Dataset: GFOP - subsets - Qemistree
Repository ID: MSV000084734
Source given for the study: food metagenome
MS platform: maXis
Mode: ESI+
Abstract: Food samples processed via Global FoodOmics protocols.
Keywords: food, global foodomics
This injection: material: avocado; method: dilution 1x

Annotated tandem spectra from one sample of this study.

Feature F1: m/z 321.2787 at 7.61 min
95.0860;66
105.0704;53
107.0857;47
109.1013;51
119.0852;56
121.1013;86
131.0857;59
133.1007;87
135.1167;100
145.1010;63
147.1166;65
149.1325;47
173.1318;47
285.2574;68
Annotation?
C21H37O2+; most likely C21H36O2 as [M+H]+. No structure assigned. Confidence 0.73.
Chance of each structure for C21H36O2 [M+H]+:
- pregnanediol, CC(O)C1CCC2C3CCC4CC(O)CCC4(C)C3CCC12C: 0.28
- bolasterone m, CC1CC2CC(O)CCC2(C)C2CCC3(C)C(CCC3(C)O)C12: 0.05
- other: 0.67
Peaks:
- 95.0860 C7H11+
- 105.0704 C8H9+
- 107.0857 C8H11+
- 109.1013 C8H13+
- 119.0852 C9H11+
- 131.0857 C10H11+
- 133.1007 C10H13+
- 145.1010 C11H13+
- 147.1166 C11H15+
- 149.1325 C11H17+
- 173.1318 C13H17+
- 285.2574 C21H33+

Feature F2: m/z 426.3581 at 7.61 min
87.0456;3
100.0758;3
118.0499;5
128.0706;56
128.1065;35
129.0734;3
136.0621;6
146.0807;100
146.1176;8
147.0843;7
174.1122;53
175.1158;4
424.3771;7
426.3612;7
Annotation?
The ion is C25H48NO4+. Confidence 0.97.
Peaks:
- 118.0499 C4H8NO3+
- 128.0706 C6H10NO2+
- 128.1065 C7H14NO+
- 146.0807 C6H12NO3+
- 146.1176 C7H16NO2+
- 174.1122 C8H16NO3+
- 426.3612 C25H48NO4+ (precursor)

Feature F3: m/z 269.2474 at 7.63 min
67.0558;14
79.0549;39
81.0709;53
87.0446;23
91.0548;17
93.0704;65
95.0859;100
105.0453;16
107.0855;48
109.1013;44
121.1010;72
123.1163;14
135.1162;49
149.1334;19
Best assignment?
The ion is C17H33O2+. Confidence 1.00.
Peaks:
- 79.0549 C6H7+
- 81.0709 C6H9+
- 87.0446 C4H7O2+
- 91.0548 C7H7+
- 93.0704 C7H9+
- 95.0859 C7H11+
- 107.0855 C8H11+
- 109.1013 C8H13+
- 123.1163 C9H15+

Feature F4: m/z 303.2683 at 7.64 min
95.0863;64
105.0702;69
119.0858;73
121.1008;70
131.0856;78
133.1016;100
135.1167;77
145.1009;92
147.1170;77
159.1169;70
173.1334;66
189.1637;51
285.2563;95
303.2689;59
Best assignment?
The ion is C21H35O+. Confidence 0.99.
Peaks:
- 95.0863 C7H11+
- 105.0702 C8H9+
- 119.0858 C9H11+
- 131.0856 C10H11+
- 133.1016 C10H13+
- 145.1009 C11H13+
- 147.1170 C11H15+
- 159.1169 C12H15+
- 173.1334 C13H17+
- 189.1637 C14H21+
- 303.2689 C21H35O+ (precursor)

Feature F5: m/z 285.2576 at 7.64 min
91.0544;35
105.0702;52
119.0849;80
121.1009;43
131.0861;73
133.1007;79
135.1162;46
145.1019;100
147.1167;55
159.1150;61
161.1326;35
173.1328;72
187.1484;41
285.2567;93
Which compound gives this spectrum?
The ion is C21H33+. Confidence 1.00.
Peaks:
- 91.0544 C7H7+
- 105.0702 C8H9+
- 119.0849 C9H11+
- 131.0861 C10H11+
- 133.1007 C10H13+
- 145.1019 C11H13+
- 147.1167 C11H15+
- 161.1326 C12H17+
- 173.1328 C13H17+
- 187.1484 C14H19+
- 285.2567 C21H33+ (precursor)

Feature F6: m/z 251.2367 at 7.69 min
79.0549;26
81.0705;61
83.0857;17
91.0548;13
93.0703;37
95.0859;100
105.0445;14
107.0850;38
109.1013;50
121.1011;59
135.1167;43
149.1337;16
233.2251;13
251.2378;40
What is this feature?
The ion is C17H31O+. Confidence 1.00.
Peaks:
- 79.0549 C6H7+
- 81.0705 C6H9+
- 83.0857 C6H11+
- 91.0548 C7H7+
- 93.0703 C7H9+
- 95.0859 C7H11+
- 107.0850 C8H11+
- 109.1013 C8H13+
- 251.2378 C17H31O+ (precursor)

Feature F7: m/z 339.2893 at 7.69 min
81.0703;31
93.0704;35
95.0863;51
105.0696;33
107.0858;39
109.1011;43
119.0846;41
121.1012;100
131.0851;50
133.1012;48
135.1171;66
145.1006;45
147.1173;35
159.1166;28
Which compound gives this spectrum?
C21H39O3+; most likely C21H38O3 as [M+H]+. No structure assigned. Confidence 0.90.
Peaks:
- 81.0703 C6H9+
- 93.0704 C7H9+
- 95.0863 C7H11+
- 105.0696 C8H9+
- 107.0858 C8H11+
- 109.1011 C8H13+
- 131.0851 C10H11+
- 133.1012 C10H13+
- 145.1006 C11H13+
- 147.1173 C11H15+
- 159.1166 C12H15+

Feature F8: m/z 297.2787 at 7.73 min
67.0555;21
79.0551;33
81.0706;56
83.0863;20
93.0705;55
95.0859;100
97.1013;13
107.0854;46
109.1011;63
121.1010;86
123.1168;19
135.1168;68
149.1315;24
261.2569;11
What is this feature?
The ion is C19H37O2+. Confidence 1.00.
Peaks:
- 79.0551 C6H7+
- 81.0706 C6H9+
- 83.0863 C6H11+
- 93.0705 C7H9+
- 95.0859 C7H11+
- 97.1013 C7H13+
- 107.0854 C8H11+
- 109.1011 C8H13+
- 123.1168 C9H15+

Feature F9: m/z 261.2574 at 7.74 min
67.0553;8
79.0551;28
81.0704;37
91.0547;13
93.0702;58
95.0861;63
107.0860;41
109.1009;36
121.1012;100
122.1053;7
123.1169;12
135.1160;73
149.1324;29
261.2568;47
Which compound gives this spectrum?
The ion is C19H33+. Confidence 1.00.
Peaks:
- 79.0551 C6H7+
- 81.0704 C6H9+
- 91.0547 C7H7+
- 93.0702 C7H9+
- 95.0861 C7H11+
- 107.0860 C8H11+
- 109.1009 C8H13+
- 123.1169 C9H15+
- 149.1324 C11H17+
- 261.2568 C19H33+ (precursor)

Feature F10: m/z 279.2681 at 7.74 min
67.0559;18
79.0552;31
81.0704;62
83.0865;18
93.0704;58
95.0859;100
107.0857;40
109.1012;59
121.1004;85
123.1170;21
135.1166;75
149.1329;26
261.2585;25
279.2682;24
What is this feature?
The ion is C19H35O+. Confidence 1.00.
Peaks:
- 79.0552 C6H7+
- 81.0704 C6H9+
- 83.0865 C6H11+
- 93.0704 C7H9+
- 95.0859 C7H11+
- 107.0857 C8H11+
- 109.1012 C8H13+
- 123.1170 C9H15+
- 149.1329 C11H17+
- 261.2585 C19H33+
- 279.2682 C19H35O+ (precursor)

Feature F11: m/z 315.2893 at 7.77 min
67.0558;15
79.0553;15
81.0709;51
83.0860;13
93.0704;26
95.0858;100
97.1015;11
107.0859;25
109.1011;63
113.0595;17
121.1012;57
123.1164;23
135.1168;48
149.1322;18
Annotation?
C19H39O3+; most likely C19H38O3 as [M+H]+. No structure assigned. Confidence 0.94.
Peaks:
- 79.0553 C6H7+
- 81.0709 C6H9+
- 83.0860 C6H11+
- 93.0704 C7H9+
- 95.0858 C7H11+
- 97.1015 C7H13+
- 107.0859 C8H11+
- 109.1011 C8H13+
- 113.0595 C6H9O2+
- 123.1164 C9H15+
- 149.1322 C11H17+

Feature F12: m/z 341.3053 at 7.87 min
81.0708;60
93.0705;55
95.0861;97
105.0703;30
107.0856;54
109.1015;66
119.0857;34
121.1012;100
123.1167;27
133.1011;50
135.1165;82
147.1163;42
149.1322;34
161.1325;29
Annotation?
The ion is C21H41O3+. Confidence 0.99.
Peaks:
- 81.0708 C6H9+
- 93.0705 C7H9+
- 95.0861 C7H11+
- 105.0703 C8H9+
- 107.0856 C8H11+
- 109.1015 C8H13+
- 119.0857 C9H11+
- 123.1167 C9H15+
- 133.1011 C10H13+
- 147.1163 C11H15+
- 149.1322 C11H17+
- 161.1325 C12H17+

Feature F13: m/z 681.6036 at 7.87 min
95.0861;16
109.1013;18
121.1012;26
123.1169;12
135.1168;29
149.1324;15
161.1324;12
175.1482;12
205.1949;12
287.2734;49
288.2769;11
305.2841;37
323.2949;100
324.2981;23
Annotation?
The ion is C42H81O6+. Confidence 0.98.
Peaks:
- 95.0861 C7H11+
- 109.1013 C8H13+
- 123.1169 C9H15+
- 149.1324 C11H17+
- 161.1324 C12H17+
- 175.1482 C13H19+
- 205.1949 C15H25+
- 287.2734 C21H35+
- 305.2841 C21H37O+
- 323.2949 C21H39O2+

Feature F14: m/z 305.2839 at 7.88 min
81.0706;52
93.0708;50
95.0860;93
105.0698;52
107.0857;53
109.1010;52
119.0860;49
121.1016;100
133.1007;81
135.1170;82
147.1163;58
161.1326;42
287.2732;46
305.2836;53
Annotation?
The ion is C21H37O+. Confidence 1.00. Possibly an in-source product of F13.
Peaks:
- 81.0706 C6H9+
- 93.0708 C7H9+
- 95.0860 C7H11+
- 105.0698 C8H9+
- 107.0857 C8H11+
- 109.1010 C8H13+
- 119.0860 C9H11+
- 133.1007 C10H13+
- 147.1163 C11H15+
- 161.1326 C12H17+
- 287.2732 C21H35+
- 305.2836 C21H37O+ (precursor)

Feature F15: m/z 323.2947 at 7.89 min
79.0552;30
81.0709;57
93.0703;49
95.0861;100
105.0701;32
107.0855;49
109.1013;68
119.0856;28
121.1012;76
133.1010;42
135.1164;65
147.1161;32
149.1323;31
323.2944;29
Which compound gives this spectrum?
The ion is C21H39O2+. Confidence 1.00. Co-elutes with F13, which gives this ion as a fragment: possibly formed in the source.
Peaks:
- 79.0552 C6H7+
- 81.0709 C6H9+
- 93.0703 C7H9+
- 95.0861 C7H11+
- 105.0701 C8H9+
- 107.0855 C8H11+
- 109.1013 C8H13+
- 119.0856 C9H11+
- 133.1010 C10H13+
- 147.1161 C11H15+
- 149.1323 C11H17+
- 323.2944 C21H39O2+ (precursor)

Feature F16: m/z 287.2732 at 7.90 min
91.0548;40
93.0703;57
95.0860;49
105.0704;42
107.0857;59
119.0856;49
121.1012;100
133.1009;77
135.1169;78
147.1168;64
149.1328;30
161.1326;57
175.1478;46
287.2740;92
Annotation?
The ion is C21H35+. Confidence 0.99.
Peaks:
- 91.0548 C7H7+
- 93.0703 C7H9+
- 95.0860 C7H11+
- 105.0704 C8H9+
- 107.0857 C8H11+
- 119.0856 C9H11+
- 133.1009 C10H13+
- 147.1168 C11H15+
- 149.1328 C11H17+
- 161.1326 C12H17+
- 175.1478 C13H19+
- 287.2740 C21H35+ (precursor)

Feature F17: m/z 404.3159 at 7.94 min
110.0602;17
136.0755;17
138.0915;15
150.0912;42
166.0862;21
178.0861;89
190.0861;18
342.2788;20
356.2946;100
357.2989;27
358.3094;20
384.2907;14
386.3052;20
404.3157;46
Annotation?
The ion is C25H42NO3+. Confidence 0.96.
Peaks:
- 110.0602 C6H8NO+
- 136.0755 C8H10NO+
- 138.0915 C8H12NO+
- 150.0912 C9H12NO+
- 166.0862 C9H12NO2+
- 178.0861 C10H12NO2+
- 190.0861 C11H12NO2+
- 342.2788 C23H36NO+
- 356.2946 C24H38NO+
- 386.3052 C25H40NO2+
- 404.3157 C25H42NO3+ (precursor)

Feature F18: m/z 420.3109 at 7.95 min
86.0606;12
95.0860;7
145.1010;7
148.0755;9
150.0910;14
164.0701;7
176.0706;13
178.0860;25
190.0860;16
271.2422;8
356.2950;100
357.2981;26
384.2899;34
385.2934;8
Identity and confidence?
C25H42NO4+; most likely C25H41NO4 as [M+H]+. No structure assigned. Confidence 0.81.
Peaks:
- 86.0606 C4H8NO+
- 95.0860 C7H11+
- 145.1010 C11H13+
- 148.0755 C9H10NO+
- 150.0910 C9H12NO+
- 164.0701 C9H10NO2+
- 176.0706 C10H10NO2+
- 178.0860 C10H12NO2+
- 190.0860 C11H12NO2+
- 271.2422 C20H31+
- 356.2950 C24H38NO+
- 384.2899 C25H38NO2+

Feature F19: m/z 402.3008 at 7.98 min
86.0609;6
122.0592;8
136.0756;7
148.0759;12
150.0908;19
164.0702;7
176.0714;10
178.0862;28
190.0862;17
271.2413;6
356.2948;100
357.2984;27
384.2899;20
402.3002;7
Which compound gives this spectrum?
The ion is C25H40NO3+. Confidence 0.98.
Peaks:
- 86.0609 C4H8NO+
- 122.0592 C7H8NO+
- 136.0756 C8H10NO+
- 148.0759 C9H10NO+
- 150.0908 C9H12NO+
- 164.0702 C9H10NO2+
- 176.0714 C10H10NO2+
- 178.0862 C10H12NO2+
- 190.0862 C11H12NO2+
- 271.2413 C20H31+
- 356.2948 C24H38NO+
- 384.2899 C25H38NO2+
- 402.3002 C25H40NO3+ (precursor)

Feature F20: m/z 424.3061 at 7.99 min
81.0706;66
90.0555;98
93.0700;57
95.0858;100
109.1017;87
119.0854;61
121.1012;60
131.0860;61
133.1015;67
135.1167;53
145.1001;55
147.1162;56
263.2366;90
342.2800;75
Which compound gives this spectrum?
C24H42NO5+; most likely C24H41NO5 as [M+H]+. No structure assigned. Confidence 0.86.
Peaks:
- 81.0706 C6H9+
- 90.0555 C3H8NO2+
- 93.0700 C7H9+
- 95.0858 C7H11+
- 109.1017 C8H13+
- 119.0854 C9H11+
- 131.0860 C10H11+
- 133.1015 C10H13+
- 147.1162 C11H15+
- 263.2366 C18H31O+
- 342.2800 C23H36NO+
